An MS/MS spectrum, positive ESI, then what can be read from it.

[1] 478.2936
- 337.2736 (rel. 100) C21H37O3+ loss of C2H8NO4P
- 306.2790 (rel. 32) C20H36NO+ loss of C3H9O6P
- 62.0608 (rel. 13) C2H8NO+
- 304.3770 (rel. 8)
- 81.0705 (rel. 5) C6H9+
- 320.2562 (rel. 5)
- 263.2371 (rel. 4) C18H31O+
- 137.1323 (rel. 4) C10H17+
- 142.0265 (rel. 4) C2H9NO4P+
- 75.9235 (rel. 4)
- 72.9188 (rel. 4)
- 66.9096 (rel. 4)
- 82.8856 (rel. 4)
- 465.7372 (rel. 4)
- 319.1263 (rel. 4)
- 67.9868 (rel. 4)
- 233.8169 (rel. 4)
- 157.0668 (rel. 4)
Assignment: Lipid: LPE 18:2 (C23H44NO7P, [M+H]+). Double-bond position and branching are not determined. Elutes at 1128 s.

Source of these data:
Organism or sample type: Euploea core
Acquired on: Q Exactive
Study design: Untargeted metabolomics of a gut segment (midgut, MG1) from the butterfly Euploea core.
Project: Euploeacore ECMG1gutsegment untargeted mzxml
Keywords: euploea core
MassIVE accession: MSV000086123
